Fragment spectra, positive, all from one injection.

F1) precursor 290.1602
85.0284 -> I=3
97.0650 -> I=3
101.0601 -> I=18 <C5H9O2+ loss of C8H15NO4>
107.0861 -> I=2
109.0651 -> I=11 <C7H9O+ loss of C6H15NO5>
111.0444 -> I=14 <C6H7O2+ loss of C7H17NO4>
115.0753 -> I=3
121.1012 -> I=6 <C9H13+ loss of C4H11NO6>
123.0808 -> I=9 <C8H11O+ loss of C5H13NO5>
123.1169 -> I=4 <C9H15+ loss of C4H9NO6>
127.0756 -> I=41 <C7H11O2+ loss of C6H13NO4>
139.1122 -> I=15 <C9H15O+ loss of C4H9NO5>
153.0919 -> I=3
157.1220 -> I=6 <C9H17O2+ loss of C4H7NO4>
167.1069 -> I=15 <C10H15O2+ loss of C3H9NO4>
169.0862 -> I=100 <C9H13O3+ loss of C4H11NO3>
170.0894 -> I=7
181.1221 -> I=2
185.1177 -> I=8 <C10H17O3+ loss of C3H7NO3>
227.1277 -> I=24 <C12H19O4+ loss of CH5NO2>
237.1122 -> I=7 <C13H17O4+ loss of 2 H2O + NH3>
255.1233 -> I=5 <C13H19O5+ loss of H2O + NH3>
Call: C13H24NO6+; most likely C13H20O6 as [M+NH4]+. No structure assigned. RT = 2.5 min.
Structure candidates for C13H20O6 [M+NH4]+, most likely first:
6,8-dioxotridecanedioic acid, O=C(O)CCCCC(=O)CC(=O)CCCCC(=O)O 5%
CCC1CC(=O)OC(C)CC(=O)OC(C)CC(=O)O1 3%
CC(C)(CC(=O)CC(=O)CC(C)(C)C(=O)O)C(=O)O (in silico) 3%
something else 89%

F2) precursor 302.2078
86.0966 -> I=100 <C5H12N+>
132.1022 -> I=13 <C6H14NO2+ loss of C8H14N2O2>
143.1181 -> I=17 <C7H15N2O+ loss of C7H13NO3>
171.1129 -> I=8 <C8H15N2O2+ loss of C6H13NO2>
189.1237 -> I=19 <C8H17N2O3+ loss of C6H11NO>
Call: C14H28N3O4+; most likely C14H27N3O4 as [M+H]+. No structure assigned. RT = 2.6 min.
Structure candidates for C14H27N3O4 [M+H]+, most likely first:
CC(C)CC(N)C(=O)NCC(=O)NC(CC(C)C)C(=O)O 13%
Leu-Gly-Ile, CCC(C)C(NC(=O)CNC(=O)C(N)CC(C)C)C(=O)O 8%
Ile-Gly-Leu, CCC(C)C(N)C(=O)NCC(=O)NC(CC(C)C)C(=O)O 7%
Ile-Gly-Ile, CCC(C)C(N)C(=O)NCC(=O)NC(C(=O)O)C(C)CC 5%
something else 67%

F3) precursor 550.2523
60.0449 -> I=11 <C2H6NO+>
86.0966 -> I=3
136.0761 -> I=100 <C8H10NO+>
137.0795 -> I=13
177.1024 -> I=3
188.0711 -> I=3
197.1290 -> I=6 <C10H17N2O2+>
205.0975 -> I=6 <C11H13N2O2+>
222.0766 -> I=3
223.1079 -> I=31 <C11H15N2O3+>
224.1113 -> I=6
225.1239 -> I=6 <C11H17N2O3+>
239.1029 -> I=10 <C11H15N2O4+>
240.1063 -> I=2
251.1026 -> I=3
312.1556 -> I=3
Call: C25H36N5O9+; most likely C25H35N5O9 as [M+H]+. No structure assigned. Likely class: Polypeptides. RT = 2.6 min.
Structure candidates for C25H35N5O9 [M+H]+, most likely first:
CC(C)CC(NC(=O)C1CCC(=O)N1)C(=O)NC(CO)C(=O)NC(Cc1ccc(O)cc1)C(=O)NCC(=O)O (in silico) 12%
CCC(C)C(NC(=O)C1CCC(=O)N1)C(=O)NC(CO)C(=O)NC(Cc1ccc(O)cc1)C(=O)NCC(=O)O (in silico) 4%
something else 84%

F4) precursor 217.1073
55.0548 -> I=5 <C4H7+ loss of C6H10O5>
79.0545 -> I=6 <C6H7+ loss of C4H10O5>
83.0494 -> I=10 <C5H7O+ loss of C5H10O4>
83.0857 -> I=4
85.0650 -> I=3
89.0598 -> I=12 <C4H9O2+ loss of C6H8O3>
97.0650 -> I=5 <C6H9O+ loss of C4H8O4>
101.0599 -> I=14 <C5H9O2+ loss of C5H8O3>
111.0443 -> I=64 <C6H7O2+ loss of C4H10O3>
111.0806 -> I=3
123.0809 -> I=5 <C8H11O+ loss of C2H6O4>
127.0758 -> I=3
129.0551 -> I=16 <C6H9O3+ loss of C4H8O2>
155.0706 -> I=100 <C8H11O3+ loss of C2H6O2>
156.0742 -> I=5
173.0813 -> I=86 <C8H13O4+ loss of C2H4O>
174.0852 -> I=5
183.1019 -> I=3
199.0974 -> I=10 <C10H15O4+ loss of H2O>
201.1131 -> I=2
217.1075 -> I=55 <C10H17O5+ precursor>
Call: Ion formula C10H17O5+; adduct and structure open. RT = 2.7 min

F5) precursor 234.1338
83.0493 -> I=3
89.0598 -> I=7 <C4H9O2+ loss of C6H11NO3>
101.0599 -> I=4 <C5H9O2+ loss of C5H11NO3>
111.0443 -> I=29 <C6H7O2+ loss of C4H13NO3>
112.0476 -> I=4
129.0549 -> I=9 <C6H9O3+ loss of C4H11NO2>
155.0705 -> I=41 <C8H11O3+ loss of C2H9NO2>
156.0738 -> I=7
173.0812 -> I=70 <C8H13O4+ loss of C2H7NO>
174.0846 -> I=13
199.0970 -> I=11 <C10H15O4+ loss of H2O + NH3>
200.1011 -> I=2
217.1073 -> I=100 <C10H17O5+ loss of NH3>
218.1108 -> I=25
219.1127 -> I=2
Call: Ion formula C10H20NO5+; adduct and structure open. RT = 2.7 min

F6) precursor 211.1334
97.0649 -> I=7 <C6H9O+ loss of C6H10O2>
99.0441 -> I=6 <C5H7O2+ loss of C7H12O>
105.0337 -> I=29 <C7H5O+ loss of C5H14O2>
107.0857 -> I=9 <C8H11+ loss of C4H8O3>
109.0651 -> I=9 <C7H9O+ loss of C5H10O2>
111.0441 -> I=10 <C6H7O2+ loss of C6H12O>
119.0857 -> I=18 <C9H11+ loss of C3H8O3>
123.0808 -> I=15 <C8H11O+ loss of C4H8O2>
123.1172 -> I=8 <C9H15+ loss of C3H4O3>
127.0755 -> I=6 <C7H11O2+ loss of C5H8O>
133.1014 -> I=7 <C10H13+ loss of C2H6O3>
147.1169 -> I=32 <C11H15+ loss of CH2O2 + H2O>
149.0599 -> I=69 <C9H9O2+ loss of C3H10O>
151.0760 -> I=10 <C9H11O2+ loss of C3H8O>
151.1120 -> I=100 <C10H15O+ loss of C2H4O2>
153.0912 -> I=8 <C9H13O2+ loss of C3H6O>
165.1277 -> I=7 <C11H17O+ loss of CH2O2>
169.0862 -> I=40 <C9H13O3+ loss of C3H6>
175.1121 -> I=9 <C12H15O+ loss of 2 H2O>
193.0864 -> I=9
193.1233 -> I=12 <C12H17O2+ loss of H2O>
211.1326 -> I=5 <C12H19O3+ precursor>
Call: Ion formula C12H19O3+; adduct and structure open. RT = 2.7 min

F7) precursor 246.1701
59.0496 -> I=9 <C3H7O+ loss of C9H17NO3>
81.0701 -> I=6 <C6H9+ loss of C6H15NO4>
101.0599 -> I=92 <C5H9O2+ loss of C7H15NO2>
107.0856 -> I=7 <C8H11+ loss of C4H13NO4>
109.0650 -> I=28 <C7H9O+ loss of C5H15NO3>
109.1009 -> I=9 <C8H13+ loss of C4H11NO4>
113.0600 -> I=18 <C6H9O2+ loss of C6H15NO2>
119.0856 -> I=13 <C9H11+ loss of C3H13NO4>
123.0806 -> I=20 <C8H11O+ loss of C4H13NO3>
125.0964 -> I=7 <C8H13O+ loss of C4H11NO3>
133.1013 -> I=6 <C10H13+ loss of C2H11NO4>
147.1171 -> I=100 <C11H15+ loss of CH9NO4>
148.1205 -> I=6
149.1325 -> I=6 <C11H17+ loss of CH7NO4>
151.1121 -> I=76 <C10H15O+ loss of C2H9NO3>
153.0914 -> I=6 <C9H13O2+ loss of C3H11NO2>
165.1274 -> I=7 <C11H17O+ loss of CH7NO3>
169.0860 -> I=38 <C9H13O3+ loss of C3H11NO>
169.1225 -> I=12 <C10H17O2+ loss of C2H7NO2>
175.1120 -> I=15 <C12H15O+ loss of H9NO3>
193.1229 -> I=45 <C12H17O2+ loss of 2 H2O + NH3>
211.1332 -> I=58 <C12H19O3+ loss of H2O + NH3>
Call: C12H24NO4+; most likely C12H20O4 as [M+NH4]+. No structure assigned. RT = 2.7 min

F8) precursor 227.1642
71.0495 -> I=19 <C4H7O+ loss of C9H16O2>
93.0700 -> I=10 <C7H9+ loss of C6H14O3>
95.0856 -> I=7 <C7H11+ loss of C6H12O3>
99.0442 -> I=13 <C5H7O2+ loss of C8H16O>
99.0806 -> I=19 <C6H11O+ loss of C7H12O2>
107.0856 -> I=9 <C8H11+ loss of C5H12O3>
109.0650 -> I=6 <C7H9O+ loss of C6H14O2>
109.1014 -> I=100 <C8H13+ loss of C5H10O3>
110.1047 -> I=13
121.1014 -> I=8 <C9H13+ loss of C4H10O3>
123.0807 -> I=29 <C8H11O+ loss of C5H12O2>
123.1171 -> I=7 <C9H15+ loss of C4H8O3>
127.0757 -> I=8 <C7H11O2+ loss of C6H12O>
127.1121 -> I=23 <C8H15O+ loss of C5H8O2>
133.1015 -> I=12 <C10H13+ loss of C3H10O3>
149.1328 -> I=13 <C11H17+ loss of C2H6O3>
151.1120 -> I=51 <C10H15O+ loss of C3H8O2>
152.1154 -> I=9
169.1225 -> I=11 <C10H17O2+ loss of C3H6O>
173.1329 -> I=9 <C13H17+ loss of 3 H2O>
191.1437 -> I=13 <C13H19O+ loss of 2 H2O>
209.1539 -> I=14 <C13H21O2+ loss of H2O>
Call: Ion formula C13H23O3+; adduct and structure open. RT = 2.8 min

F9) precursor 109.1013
55.0547 -> I=7 <C4H7+ loss of C4H6>
67.0546 -> I=95 <C5H7+ loss of C3H6>
79.0544 -> I=12 <C6H7+ loss of C2H6>
81.0700 -> I=54 <C6H9+ loss of C2H4>
86.9929 -> I=8
87.0042 -> I=16
100.0250 -> I=8
105.0035 -> I=9
107.0861 -> I=6
109.1014 -> I=100 <C8H13+ precursor>
Call: Ion formula C8H13+; adduct and structure open. RT = 2.9 min

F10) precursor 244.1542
86.0965 -> I=12
93.0700 -> I=10 <C7H9+ loss of C5H13NO4>
95.0856 -> I=15 <C7H11+ loss of C5H11NO4>
99.0442 -> I=8 <C5H7O2+ loss of C7H15NO2>
101.0599 -> I=11 <C5H9O2+ loss of C7H13NO2>
107.0858 -> I=18 <C8H11+ loss of C4H11NO4>
109.0651 -> I=28 <C7H9O+ loss of C5H13NO3>
111.0807 -> I=14 <C7H11O+ loss of C5H11NO3>
113.0598 -> I=11 <C6H9O2+ loss of C6H13NO2>
121.1013 -> I=70 <C9H13+ loss of C3H9NO4>
123.0807 -> I=67 <C8H11O+ loss of C4H11NO3>
125.0961 -> I=8 <C8H13O+ loss of C4H9NO3>
135.0807 -> I=9 <C9H11O+ loss of C3H11NO3>
139.1122 -> I=17 <C9H15O+ loss of C3H7NO3>
149.0963 -> I=62 <C10H13O+ loss of C2H9NO3>
163.1117 -> I=15 <C11H15O+ loss of CH7NO3>
167.1071 -> I=100 <C10H15O2+ loss of C2H7NO2>
169.0863 -> I=39 <C9H13O3+ loss of C3H9NO>
181.1228 -> I=10 <C11H17O2+ loss of CH5NO2>
191.1067 -> I=9 <C12H15O2+ loss of 2 H2O + NH3>
209.1178 -> I=11 <C12H17O3+ loss of H2O + NH3>
227.1275 -> I=8 <C12H19O4+ loss of NH3>
Call: Ion formula C12H22NO4+; adduct and structure open. RT = 2.9 min

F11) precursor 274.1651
99.0444 -> I=10 <C5H7O2+ loss of C8H17NO3>
101.0599 -> I=50 <C5H9O2+ loss of C8H15NO3>
109.0647 -> I=33 <C7H9O+ loss of C6H15NO4>
111.0442 -> I=39 <C6H7O2+ loss of C7H17NO3>
111.0807 -> I=58 <C7H11O+ loss of C6H13NO4>
113.0599 -> I=93 <C6H9O2+ loss of C7H15NO3>
123.0803 -> I=9 <C8H11O+ loss of C5H13NO4>
137.0967 -> I=9 <C9H13O+ loss of C4H11NO4>
139.0755 -> I=11 <C8H11O2+ loss of C5H13NO3>
147.1170 -> I=9 <C11H15+ loss of C2H9NO5>
151.1117 -> I=13 <C10H15O+ loss of C3H9NO4>
165.1272 -> I=9 <C11H17O+ loss of C2H7NO4>
169.1225 -> I=9 <C10H17O2+ loss of C3H7NO3>
175.1123 -> I=24 <C12H15O+ loss of CH9NO4>
181.0860 -> I=20 <C10H13O3+ loss of C3H11NO2>
183.1019 -> I=9 <C10H15O3+ loss of C3H9NO2>
193.1228 -> I=100 <C12H17O2+ loss of CH7NO3>
203.1071 -> I=17 <C13H15O2+ loss of H9NO3>
211.1331 -> I=54 <C12H19O3+ loss of CH5NO2>
221.1172 -> I=75 <C13H17O3+ loss of 2 H2O + NH3>
239.1275 -> I=61 <C13H19O4+ loss of H2O + NH3>
257.1380 -> I=9 <C13H21O5+ loss of NH3>
Call: Ion formula C13H24NO5+; adduct and structure open. RT = 2.9 min

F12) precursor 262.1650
57.0340 -> I=30 <C3H5O+>
81.0701 -> I=6 <C6H9+ loss of C6H15NO5>
85.0652 -> I=6 <C5H9O+ loss of C7H15NO4>
95.0855 -> I=5 <C7H11+ loss of C5H13NO5>
97.0650 -> I=11 <C6H9O+ loss of C6H15NO4>
99.0443 -> I=9 <C5H7O2+ loss of C7H17NO3>
99.0806 -> I=100 <C6H11O+ loss of C6H13NO4>
100.0837 -> I=4
101.0600 -> I=11 <C5H9O2+ loss of C7H15NO3>
109.0650 -> I=12 <C7H9O+ loss of C5H15NO4>
111.0804 -> I=7 <C7H11O+ loss of C5H13NO4>
113.0599 -> I=41 <C6H9O2+ loss of C6H15NO3>
121.1015 -> I=6 <C9H13+ loss of C3H11NO5>
123.0807 -> I=7 <C8H11O+ loss of C4H13NO4>
125.0964 -> I=6 <C8H13O+ loss of C4H11NO4>
127.0757 -> I=66 <C7H11O2+ loss of C5H13NO3>
163.1124 -> I=5 <C11H15O+ loss of CH9NO4>
167.1074 -> I=6 <C10H15O2+ loss of C2H9NO3>
169.0857 -> I=16 <C9H13O3+ loss of C3H11NO2>
181.1227 -> I=6 <C11H17O2+ loss of CH7NO3>
209.1169 -> I=4 <C12H17O3+ loss of 2 H2O + NH3>
209.1526 -> I=4
Call: C12H24NO5+; most likely C12H20O5 as [M+NH4]+. No structure assigned. RT = 3.0 min

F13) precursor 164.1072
72.0446 -> I=2 <C3H6NO+ loss of C7H8>
91.0543 -> I=18 <C7H7+ loss of C3H7NO>
92.0577 -> I=1
164.1073 -> I=100 <C10H14NO+ precursor>
Call: Ion formula C10H14NO+; adduct and structure open. RT = 3.0 min

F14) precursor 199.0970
67.0547 -> I=6 <C5H7+ loss of C5H8O4>
93.0699 -> I=4 <C7H9+ loss of C3H6O4>
95.0857 -> I=23 <C7H11+ loss of C3H4O4>
97.0650 -> I=2
107.0857 -> I=10 <C8H11+ loss of C2H4O4>
111.0806 -> I=13 <C7H11O+ loss of C3H4O3>
121.1015 -> I=2
123.0806 -> I=6 <C8H11O+ loss of C2H4O3>
135.0808 -> I=6 <C9H11O+ loss of CH2O2 + H2O>
139.0758 -> I=100 <C8H11O2+ loss of C2H4O2>
140.0793 -> I=4
153.0918 -> I=4
Call: C10H15O4+; most likely C10H14O4 as [M+H]+. No structure assigned. RT = 3.1 min

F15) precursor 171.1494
55.0547 -> I=7 <C4H7+ loss of C5H12N2O>
69.0702 -> I=7 <C5H9+ loss of C4H10N2O>
72.0448 -> I=28 <C3H6NO+ loss of C6H13N>
79.1075 -> I=3
83.0859 -> I=18 <C6H11+ loss of C3H8N2O>
84.9600 -> I=4
88.0069 -> I=3
88.9527 -> I=11
89.0711 -> I=59 <C3H9N2O+ loss of C6H10>
93.0701 -> I=8 <C7H9+ loss of C2H10N2O>
97.0647 -> I=3 <C6H9O+ loss of C3H10N2>
100.1121 -> I=13 <C6H14N+ loss of C3H5NO>
107.0858 -> I=12 <C8H11+ loss of CH8N2O>
110.8699 -> I=3
111.0807 -> I=32 <C7H11O+ loss of C2H8N2>
113.0600 -> I=4
125.0965 -> I=18 <C8H13O+ loss of CH6N2>
139.0398 -> I=3
149.0341 -> I=3
153.0919 -> I=7
155.1071 -> I=9
171.1494 -> I=100 <C9H19N2O+ precursor>
Call: C9H19N2O+; most likely C9H18N2O as [M+H]+. No structure assigned. RT = 3.2 min

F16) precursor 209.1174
71.0496 -> I=7 <C4H7O+ loss of C8H10O2>
81.0701 -> I=6 <C6H9+ loss of C6H8O3>
83.0493 -> I=7 <C5H7O+ loss of C7H10O2>
84.9599 -> I=7
99.0441 -> I=49 <C5H7O2+ loss of C7H10O>
105.0700 -> I=11 <C8H9+ loss of C4H8O3>
107.0857 -> I=9 <C8H11+ loss of C4H6O3>
109.0650 -> I=63 <C7H9O+ loss of C5H8O2>
119.0860 -> I=7 <C9H11+ loss of C3H6O3>
121.1014 -> I=10 <C9H13+ loss of C3H4O3>
123.0808 -> I=9 <C8H11O+ loss of C4H6O2>
135.1172 -> I=7 <C10H15+ loss of C2H2O3>
145.1014 -> I=62 <C11H13+ loss of CH2O2 + H2O>
147.1170 -> I=19 <C11H15+ loss of CH2O3>
149.0963 -> I=23 <C10H13O+ loss of C2H4O2>
151.0756 -> I=42 <C9H11O2+ loss of C3H6O>
163.1119 -> I=64 <C11H15O+ loss of CH2O2>
167.1067 -> I=9 <C10H15O2+ loss of C2H2O>
173.0967 -> I=10 <C12H13O+ loss of 2 H2O>
191.1071 -> I=100 <C12H15O2+ loss of H2O>
192.1102 -> I=8
209.1166 -> I=10 <C12H17O3+ precursor>
Call: Ion formula C12H17O3+; adduct and structure open. RT = 3.2 min

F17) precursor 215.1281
59.0496 -> I=11 <C3H7O+ loss of C8H12O3>
69.0702 -> I=18 <C5H9+ loss of C6H10O4>
79.0543 -> I=13 <C6H7+ loss of C5H12O4>
81.0701 -> I=20 <C6H9+ loss of C5H10O4>
93.0701 -> I=10 <C7H9+ loss of C4H10O4>
95.0855 -> I=29 <C7H11+ loss of C4H8O4>
97.0650 -> I=100 <C6H9O+ loss of C5H10O3>
98.0683 -> I=9
99.0441 -> I=29 <C5H7O2+ loss of C6H12O2>
101.0597 -> I=14 <C5H9O2+ loss of C6H10O2>
121.1014 -> I=17 <C9H13+ loss of C2H6O4>
123.0808 -> I=49 <C8H11O+ loss of C3H8O3>
125.0600 -> I=39 <C7H9O2+ loss of C4H10O2>
127.0756 -> I=28 <C7H11O2+ loss of C4H8O2>
137.0965 -> I=23 <C9H13O+ loss of C2H6O3>
141.0914 -> I=12 <C8H13O2+ loss of C3H6O2>
157.0497 -> I=19 <C7H9O4+ loss of C4H10>
157.0863 -> I=31 <C8H13O3+ loss of C3H6O>
163.1126 -> I=12
165.0910 -> I=15 <C10H13O2+ loss of CH6O2>
181.1229 -> I=56
198.1857 -> I=26
Call: Ion formula C11H19O4+; adduct and structure open. RT = 3.2 min

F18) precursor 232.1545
55.0547 -> I=6 <C4H7+ loss of C7H15NO4>
57.0338 -> I=5 <C3H5O+ loss of C8H17NO3>
59.0496 -> I=8 <C3H7O+ loss of C8H15NO3>
69.0338 -> I=5 <C4H5O+ loss of C7H17NO3>
69.0702 -> I=5 <C5H9+ loss of C6H13NO4>
79.0545 -> I=8 <C6H7+ loss of C5H15NO4>
81.0701 -> I=5 <C6H9+ loss of C5H13NO4>
95.0857 -> I=22 <C7H11+ loss of C4H11NO4>
97.0649 -> I=100 <C6H9O+ loss of C5H13NO3>
99.0443 -> I=32 <C5H7O2+ loss of C6H15NO2>
101.0598 -> I=13 <C5H9O2+ loss of C6H13NO2>
109.1012 -> I=12 <C8H13+ loss of C3H9NO4>
111.0805 -> I=7 <C7H11O+ loss of C4H11NO3>
123.0808 -> I=22 <C8H11O+ loss of C3H11NO3>
125.0598 -> I=9 <C7H9O2+ loss of C4H13NO2>
127.0757 -> I=7 <C7H11O2+ loss of C4H11NO2>
137.0963 -> I=11 <C9H13O+ loss of C2H9NO3>
157.0863 -> I=29 <C8H13O3+ loss of C3H9NO>
165.0916 -> I=8 <C10H13O2+ loss of CH9NO2>
179.1072 -> I=10 <C11H15O2+ loss of 2 H2O + NH3>
197.1177 -> I=13 <C11H17O3+ loss of H2O + NH3>
215.1280 -> I=5 <C11H19O4+ loss of NH3>
Call: Ion formula C11H22NO4+; adduct and structure open. RT = 3.2 min

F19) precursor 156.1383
55.0549 -> I=3
57.0704 -> I=15 <C4H9+ loss of C5H9NO>
58.0737 -> I=2
72.0811 -> I=100 <C4H10N+ loss of C5H8O>
73.0844 -> I=10
97.0650 -> I=3
106.9921 -> I=3
125.0030 -> I=4
156.1385 -> I=2 <C9H18NO+ precursor>
Call: Ion formula C9H18NO+; adduct and structure open. RT = 3.2 min

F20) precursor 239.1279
59.0497 -> I=34 <C3H7O+ loss of C10H12O3>
85.0285 -> I=21 <C4H5O2+ loss of C9H14O2>
97.0650 -> I=28 <C6H9O+ loss of C7H10O3>
99.0806 -> I=13 <C6H11O+ loss of C7H8O3>
101.0599 -> I=13 <C5H9O2+ loss of C8H10O2>
105.0337 -> I=91 <C7H5O+ loss of C6H14O3>
109.0650 -> I=10 <C7H9O+ loss of C6H10O3>
109.1012 -> I=11 <C8H13+ loss of C5H6O4>
111.0445 -> I=8 <C6H7O2+ loss of C7H12O2>
113.0597 -> I=13 <C6H9O2+ loss of C7H10O2>
121.1013 -> I=15 <C9H13+ loss of C4H6O4>
123.0444 -> I=10 <C7H7O2+ loss of C6H12O2>
123.0805 -> I=39 <C8H11O+ loss of C5H8O3>
125.0965 -> I=8 <C8H13O+ loss of C5H6O3>
149.0601 -> I=33 <C9H9O2+ loss of C4H10O2>
153.0912 -> I=10 <C9H13O2+ loss of C4H6O2>
163.0755 -> I=100 <C10H11O2+ loss of C3H8O2>
179.1067 -> I=13 <C11H15O2+ loss of C2H4O2>
181.0862 -> I=20 <C10H13O3+ loss of C3H6O>
193.1228 -> I=15 <C12H17O2+ loss of CH2O2>
205.0867 -> I=8 <C12H13O3+ loss of CH6O>
221.1174 -> I=9 <C13H17O3+ loss of H2O>
Call: Ion formula C13H19O4+; adduct and structure open. RT = 3.3 min

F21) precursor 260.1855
95.0855 -> I=18 <C7H11+ loss of C6H15NO4>
97.0650 -> I=25 <C6H9O+ loss of C7H17NO3>
101.0600 -> I=14 <C5H9O2+ loss of C8H17NO2>
109.0651 -> I=13 <C7H9O+ loss of C6H17NO3>
109.1017 -> I=12 <C8H13+ loss of C5H13NO4>
111.0807 -> I=16 <C7H11O+ loss of C6H15NO3>
113.0599 -> I=15 <C6H9O2+ loss of C7H17NO2>
123.0808 -> I=20 <C8H11O+ loss of C5H15NO3>
125.0601 -> I=14 <C7H9O2+ loss of C6H17NO2>
127.0755 -> I=10 <C7H11O2+ loss of C6H15NO2>
129.0548 -> I=10 <C6H9O3+ loss of C7H17NO>
137.0965 -> I=20 <C9H13O+ loss of C4H13NO3>
139.0756 -> I=18 <C8H11O2+ loss of C5H15NO2>
147.1174 -> I=11 <C11H15+ loss of C2H11NO4>
155.1071 -> I=17 <C9H15O2+ loss of C4H11NO2>
165.0906 -> I=12 <C10H13O2+ loss of C3H13NO2>
167.0703 -> I=8
179.1434 -> I=19 <C12H19O+ loss of CH7NO3>
183.1021 -> I=14 <C10H15O3+ loss of C3H11NO>
207.1383 -> I=53 <C13H19O2+ loss of 2 H2O + NH3>
225.1489 -> I=100 <C13H21O3+ loss of H2O + NH3>
226.1517 -> I=9
Call: Ion formula C13H26NO4+; adduct and structure open. RT = 3.3 min

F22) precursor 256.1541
59.0496 -> I=6 <C3H7O+ loss of C10H15NO3>
67.0546 -> I=5 <C5H7+ loss of C8H15NO4>
95.0489 -> I=5 <C6H7O+ loss of C7H15NO3>
95.0855 -> I=11 <C7H11+ loss of C6H11NO4>
97.0650 -> I=13 <C6H9O+ loss of C7H13NO3>
99.0444 -> I=7 <C5H7O2+ loss of C8H15NO2>
109.0650 -> I=15 <C7H9O+ loss of C6H13NO3>
111.0442 -> I=100 <C6H7O2+ loss of C7H15NO2>
111.0806 -> I=59 <C7H11O+ loss of C6H11NO3>
113.0601 -> I=9 <C6H9O2+ loss of C7H13NO2>
121.1013 -> I=25 <C9H13+ loss of C4H9NO4>
123.0810 -> I=22 <C8H11O+ loss of C5H11NO3>
137.0965 -> I=11 <C9H13O+ loss of C4H9NO3>
149.0601 -> I=18
159.1170 -> I=5 <C12H15+ loss of CH7NO4>
175.1120 -> I=6 <C12H15O+ loss of CH7NO3>
179.1068 -> I=9 <C11H15O2+ loss of C2H7NO2>
193.1228 -> I=34 <C12H17O2+ loss of CH5NO2>
203.1069 -> I=4 <C13H15O2+ loss of 2 H2O + NH3>
221.1179 -> I=21 <C13H17O3+ loss of H2O + NH3>
239.1285 -> I=24 <C13H19O4+ loss of NH3>
240.1308 -> I=4
Call: C13H22NO4+; most likely C13H18O4 as [M+NH4]+. No structure assigned. RT = 3.3 min

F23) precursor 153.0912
58.0656 -> I=10
59.0734 -> I=9
84.0116 -> I=5
93.0700 -> I=14 <C7H9+ loss of C2H4O2>
94.0733 -> I=5
95.0493 -> I=100 <C6H7O+ loss of C3H6O>
102.0221 -> I=8
107.0857 -> I=10 <C8H11+ loss of CH2O2>
109.0646 -> I=4
111.0807 -> I=45 <C7H11O+ loss of C2H2O>
112.0063 -> I=5
125.0699 -> I=4
125.0969 -> I=4
129.0209 -> I=5
130.0172 -> I=22
135.0807 -> I=7 <C9H11O+ loss of H2O>
153.0912 -> I=53 <C9H13O2+ precursor>
Call: C9H13O2+; most likely C9H12O2 as [M+H]+. No structure assigned. RT = 3.3 min

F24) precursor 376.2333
59.0496 -> I=10 <C3H7O+>
67.0545 -> I=7 <C5H7+>
95.0857 -> I=18 <C7H11+>
97.0650 -> I=76 <C6H9O+>
99.0441 -> I=100 <C5H7O2+>
101.0598 -> I=42 <C5H9O2+>
109.0652 -> I=19 <C7H9O+>
111.0806 -> I=12 <C7H11O+>
113.0595 -> I=7 <C6H9O2+>
115.0758 -> I=40 <C6H11O2+>
121.1017 -> I=18 <C9H13+>
123.0807 -> I=47 <C8H11O+>
125.0599 -> I=11 <C7H9O2+>
137.0967 -> I=20 <C9H13O+>
139.0756 -> I=6 <C8H11O2+>
139.1125 -> I=15 <C9H15O+>
141.0919 -> I=9 <C8H13O2+>
153.0913 -> I=9 <C9H13O2+>
157.0861 -> I=19 <C8H13O3+>
169.0857 -> I=16 <C9H13O3+>
199.0970 -> I=11 <C10H15O4+ loss of C8H19NO3>
203.0913 -> I=7 <C9H15O5+ loss of C9H19NO2>
Call: C18H34NO7+; most likely C18H30O7 as [M+NH4]+. No structure assigned. RT = 3.4 min

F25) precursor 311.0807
59.0499 -> I=3
68.0499 -> I=4
92.0495 -> I=7 <C6H6N+>
97.0649 -> I=3
101.0599 -> I=76
102.0635 -> I=6
108.0445 -> I=30 <C6H6NO+>
123.0422 -> I=6
123.0809 -> I=8
135.0806 -> I=4
139.0748 -> I=3
155.0693 -> I=4
156.0116 -> I=100 <C6H6NO2S+ loss of C6H9N3O2>
156.0770 -> I=93 <C6H10N3O2+ loss of C6H5NO2S>
157.0144 -> I=3
197.1158 -> I=3
199.9043 -> I=3
218.0237 -> I=18 <C6H8N3O4S+ loss of C6H7N>
230.0800 -> I=3
237.1103 -> I=4
245.1037 -> I=31 <C12H13N4O2+ loss of H2O2S>
311.0813 -> I=78 <C12H15N4O4S+ precursor>
Call: C12H14N4O4S, [M+H]+: Sulfadimethoxine or an isomer (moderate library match). S(=O)(=O)(Nc1cc(OC)nc(OC)n1)c1ccc(N)cc1 Alternative with the same formula: Sulfadoxine (COc1ncnc(NS(=O)(=O)c2ccc(N)cc2)c1OC). Belongs to Benzenoids / Benzene and substituted derivatives. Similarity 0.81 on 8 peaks. RT = 3.5 min

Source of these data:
Sample origin: Homo sapiens
MS platform: Q Exactive
Preparation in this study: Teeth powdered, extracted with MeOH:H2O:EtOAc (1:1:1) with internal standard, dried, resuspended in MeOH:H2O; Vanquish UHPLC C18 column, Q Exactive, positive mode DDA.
Treatment: no bleaching (control)
Material: tooth crown (enamel and dentin)
Method: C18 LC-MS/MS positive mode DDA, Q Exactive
Dataset: phase 3 300 human teeth samples
MassIVE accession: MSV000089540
